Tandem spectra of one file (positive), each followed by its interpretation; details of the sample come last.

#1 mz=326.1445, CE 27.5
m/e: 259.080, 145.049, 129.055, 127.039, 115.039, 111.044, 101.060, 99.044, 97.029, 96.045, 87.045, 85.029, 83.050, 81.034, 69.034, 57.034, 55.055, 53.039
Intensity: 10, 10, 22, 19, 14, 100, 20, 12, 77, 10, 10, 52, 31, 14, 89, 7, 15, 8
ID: Likely formula C12H20O9 ([M+NH4]+, ion C12H24NO9+).
Peak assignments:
- 145.049 C6H9O4+
- 129.055 C6H9O3+
- 127.039 C6H7O3+
- 115.039 C5H7O3+
- 111.044 C6H7O2+
- 101.060 C5H9O2+
- 99.044 C5H7O2+
- 97.029 C5H5O2+
- 87.045 C4H7O2+
- 85.029 C4H5O2+
- 83.050 C5H7O+
- 81.034 C5H5O+
- 69.034 C4H5O+
- 57.034 C3H5O+
- 55.055 C4H7+
- 53.039 C4H5+
Structure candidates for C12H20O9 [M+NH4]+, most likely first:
- OCC1OC(OC2C(O)C=COC2CO)C(O)C(O)C1O, p=0.21
- something else, p=0.79

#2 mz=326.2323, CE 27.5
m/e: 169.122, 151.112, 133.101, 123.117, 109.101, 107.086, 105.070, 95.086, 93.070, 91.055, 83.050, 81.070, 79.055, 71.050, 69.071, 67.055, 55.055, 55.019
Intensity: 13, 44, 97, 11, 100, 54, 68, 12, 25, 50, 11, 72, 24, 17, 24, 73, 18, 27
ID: Likely formula C18H28O4 ([M+NH4]+, ion C18H32NO4+).
Peak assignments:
- 169.122 C10H17O2+
- 151.112 C10H15O+
- 133.101 C10H13+
- 123.117 C9H15+
- 109.101 C8H13+
- 107.086 C8H11+
- 105.070 C8H9+
- 95.086 C7H11+
- 93.070 C7H9+
- 91.055 C7H7+
- 83.050 C5H7O+
- 81.070 C6H9+
- 79.055 C6H7+
- 71.050 C4H7O+
- 69.071 C5H9+
- 67.055 C5H7+
- 55.055 C4H7+
- 55.019 C3H3O+

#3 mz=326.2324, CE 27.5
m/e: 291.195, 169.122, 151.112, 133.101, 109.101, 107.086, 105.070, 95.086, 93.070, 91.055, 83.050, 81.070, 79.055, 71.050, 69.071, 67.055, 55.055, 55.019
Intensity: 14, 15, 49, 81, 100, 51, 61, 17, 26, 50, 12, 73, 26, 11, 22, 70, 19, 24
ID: Likely formula C18H28O4 ([M+NH4]+, ion C18H32NO4+).
Peak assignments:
- 291.195 C18H27O3+ loss of H2O + NH3
- 169.122 C10H17O2+
- 151.112 C10H15O+
- 133.101 C10H13+
- 109.101 C8H13+
- 107.086 C8H11+
- 105.070 C8H9+
- 95.086 C7H11+
- 93.070 C7H9+
- 91.055 C7H7+
- 83.050 C5H7O+
- 81.070 C6H9+
- 79.055 C6H7+
- 71.050 C4H7O+
- 69.071 C5H9+
- 67.055 C5H7+
- 55.055 C4H7+
- 55.019 C3H3O+

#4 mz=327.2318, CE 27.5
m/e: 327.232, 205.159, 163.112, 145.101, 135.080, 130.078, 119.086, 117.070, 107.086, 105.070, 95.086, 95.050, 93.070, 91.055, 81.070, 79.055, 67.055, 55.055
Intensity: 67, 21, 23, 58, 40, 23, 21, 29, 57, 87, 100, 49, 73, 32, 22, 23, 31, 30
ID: Likely formula C22H30O2 ([M+H]+, ion C22H31O2+).
Peak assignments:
- 327.232 precursor
- 205.159 C14H21O+
- 163.112 C11H15O+
- 145.101 C11H13+
- 135.080 C9H11O+
- 130.078 C10H10+•
- 119.086 C9H11+
- 117.070 C9H9+
- 107.086 C8H11+
- 105.070 C8H9+
- 95.086 C7H11+
- 95.050 C6H7O+
- 93.070 C7H9+
- 91.055 C7H7+
- 81.070 C6H9+
- 79.055 C6H7+
- 67.055 C5H7+
- 55.055 C4H7+

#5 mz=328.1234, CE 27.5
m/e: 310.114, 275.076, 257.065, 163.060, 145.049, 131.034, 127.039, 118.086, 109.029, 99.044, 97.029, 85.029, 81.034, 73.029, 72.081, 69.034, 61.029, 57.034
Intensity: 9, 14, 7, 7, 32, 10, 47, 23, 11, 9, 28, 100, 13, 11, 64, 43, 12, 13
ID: Ion formula C11H22NO10+; adduct and structure open.
Peak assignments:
- 310.114 C11H20NO9+ loss of H2O
- 275.076 C11H15O8+ loss of 2 H2O + NH3
- 257.065 C11H13O7+ loss of H9NO3
- 163.060 C6H11O5+
- 145.049 C6H9O4+
- 131.034 C5H7O4+
- 127.039 C6H7O3+
- 109.029 C6H5O2+
- 99.044 C5H7O2+
- 97.029 C5H5O2+
- 85.029 C4H5O2+
- 81.034 C5H5O+
- 73.029 C3H5O2+
- 69.034 C4H5O+
- 61.029 C2H5O2+
- 57.034 C3H5O+

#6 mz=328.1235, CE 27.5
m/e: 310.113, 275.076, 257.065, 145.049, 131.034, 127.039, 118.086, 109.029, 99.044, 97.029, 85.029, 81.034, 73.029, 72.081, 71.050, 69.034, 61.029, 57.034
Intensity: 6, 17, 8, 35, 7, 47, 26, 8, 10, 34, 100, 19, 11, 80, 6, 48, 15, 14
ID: Ion formula C11H22NO10+; adduct and structure open.
Peak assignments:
- 310.113 C11H20NO9+ loss of H2O
- 275.076 C11H15O8+ loss of 2 H2O + NH3
- 257.065 C11H13O7+ loss of H9NO3
- 145.049 C6H9O4+
- 131.034 C5H7O4+
- 127.039 C6H7O3+
- 109.029 C6H5O2+
- 99.044 C5H7O2+
- 97.029 C5H5O2+
- 85.029 C4H5O2+
- 81.034 C5H5O+
- 73.029 C3H5O2+
- 71.050 C4H7O+
- 69.034 C4H5O+
- 61.029 C2H5O2+
- 57.034 C3H5O+

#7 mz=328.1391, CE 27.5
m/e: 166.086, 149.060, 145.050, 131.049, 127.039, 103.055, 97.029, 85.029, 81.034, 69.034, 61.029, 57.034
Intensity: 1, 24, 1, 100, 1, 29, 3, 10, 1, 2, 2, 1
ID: Likely formula C15H18O7 ([M+NH4]+, ion C15H22NO7+). Likely class: Cinnamic acids and derivatives.
Peak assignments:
- 149.060 C9H9O2+
- 131.049 C9H7O+
- 103.055 C8H7+
- 85.029 C4H5O2+
Structure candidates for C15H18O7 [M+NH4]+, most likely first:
- 1-O-trans-cinnamoyl-beta-D-glucopyranose, O=C(C=Cc1ccccc1)OC1OC(CO)C(O)C(O)C1O, p=0.19
- something else, p=0.81

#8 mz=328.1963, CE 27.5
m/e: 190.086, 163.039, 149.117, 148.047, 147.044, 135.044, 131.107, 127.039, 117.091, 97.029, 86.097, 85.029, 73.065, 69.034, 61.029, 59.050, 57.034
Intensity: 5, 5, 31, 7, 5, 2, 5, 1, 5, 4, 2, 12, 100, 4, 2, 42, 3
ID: Likely formula C13H26O8 ([M+NH4]+, ion C13H30NO8+).
Peak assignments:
- 163.039 C9H7O3+
- 149.117 C7H17O3+
- 147.044 C9H7O2+
- 131.107 C7H15O2+
- 117.091 C6H13O2+
- 97.029 C5H5O2+
- 85.029 C4H5O2+
- 73.065 C4H9O+
- 69.034 C4H5O+
- 59.050 C3H7O+

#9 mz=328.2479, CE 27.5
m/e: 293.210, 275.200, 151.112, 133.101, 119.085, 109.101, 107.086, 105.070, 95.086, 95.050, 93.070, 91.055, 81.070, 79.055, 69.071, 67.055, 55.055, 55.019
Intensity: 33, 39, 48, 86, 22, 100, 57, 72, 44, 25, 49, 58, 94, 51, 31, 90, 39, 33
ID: Likely formula C18H30O4 ([M+NH4]+, ion C18H34NO4+).
Peak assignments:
- 275.200 C18H27O2+ loss of 2 H2O + NH3
- 151.112 C10H15O+
- 133.101 C10H13+
- 119.085 C9H11+
- 109.101 C8H13+
- 107.086 C8H11+
- 105.070 C8H9+
- 95.086 C7H11+
- 95.050 C6H7O+
- 93.070 C7H9+
- 91.055 C7H7+
- 81.070 C6H9+
- 79.055 C6H7+
- 69.071 C5H9+
- 67.055 C5H7+
- 55.055 C4H7+
- 55.019 C3H3O+

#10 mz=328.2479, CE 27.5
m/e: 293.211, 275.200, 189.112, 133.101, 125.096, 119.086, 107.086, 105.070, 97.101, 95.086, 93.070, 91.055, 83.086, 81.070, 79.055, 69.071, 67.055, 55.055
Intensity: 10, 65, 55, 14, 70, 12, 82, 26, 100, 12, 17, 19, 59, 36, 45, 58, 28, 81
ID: Likely formula C18H30O4 ([M+NH4]+, ion C18H34NO4+).
Peak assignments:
- 293.211 C18H29O3+ loss of H2O + NH3
- 275.200 C18H27O2+ loss of 2 H2O + NH3
- 189.112 C9H17O4+
- 133.101 C10H13+
- 125.096 C8H13O+
- 119.086 C9H11+
- 107.086 C8H11+
- 105.070 C8H9+
- 97.101 C7H13+
- 95.086 C7H11+
- 93.070 C7H9+
- 91.055 C7H7+
- 83.086 C6H11+
- 81.070 C6H9+
- 79.055 C6H7+
- 69.071 C5H9+
- 67.055 C5H7+
- 55.055 C4H7+

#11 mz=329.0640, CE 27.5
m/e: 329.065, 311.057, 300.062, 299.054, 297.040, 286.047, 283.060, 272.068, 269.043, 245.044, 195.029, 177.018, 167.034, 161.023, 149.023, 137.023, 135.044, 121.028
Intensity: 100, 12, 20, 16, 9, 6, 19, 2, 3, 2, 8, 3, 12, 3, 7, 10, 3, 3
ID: Likely formula C17H12O7 ([M+H]+, ion C17H13O7+).
Peak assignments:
- 329.065 precursor
- 300.062 C16H12O6+•
- 297.040 C16H9O6+ loss of CH4O
- 286.047 C15H10O6+•
- 283.060 C16H11O5+ loss of CH2O2
- 272.068 C15H12O5+•
- 245.044 C13H9O5+ loss of C4H4O2
- 195.029 C9H7O5+
- 177.018 C9H5O4+
- 167.034 C8H7O4+
- 161.023 C9H5O3+
- 149.023 C8H5O3+
- 137.023 C7H5O3+
- 135.044 C8H7O2+
- 121.028 C7H5O2+

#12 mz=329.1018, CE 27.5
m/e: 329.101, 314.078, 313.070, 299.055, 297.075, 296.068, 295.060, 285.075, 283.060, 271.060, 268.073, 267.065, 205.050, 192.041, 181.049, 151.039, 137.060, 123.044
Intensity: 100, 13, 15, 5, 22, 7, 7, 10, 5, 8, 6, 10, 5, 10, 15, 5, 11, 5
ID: Likely formula C18H16O6 ([M+H]+, ion C18H17O6+).
Peak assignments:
- 329.101 precursor
- 314.078 C17H14O6+•
- 313.070 C17H13O6+ loss of CH4
- 299.055 C16H11O6+ loss of C2H6
- 297.075 C17H13O5+ loss of CH4O
- 296.068 C17H12O5+•
- 295.060 C17H11O5+ loss of CH6O
- 285.075 C16H13O5+ loss of C2H4O
- 283.060 C16H11O5+ loss of C2H6O
- 271.060 C15H11O5+ loss of C3H6O
- 268.073 C16H12O4+•
- 267.065 C16H11O4+ loss of C2H6O2
- 205.050 C11H9O4+
- 192.041 C10H8O4+•
- 181.049 C9H9O4+
- 151.039 C8H7O3+
- 137.060 C8H9O2+
- 123.044 C7H7O2+

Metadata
Organism listed for the study: Alsophila spinulosa
MS platform: Q Exactive
Title: Reference metabolome of Alsophila spinulosa, several tissues, redundant spectra removed
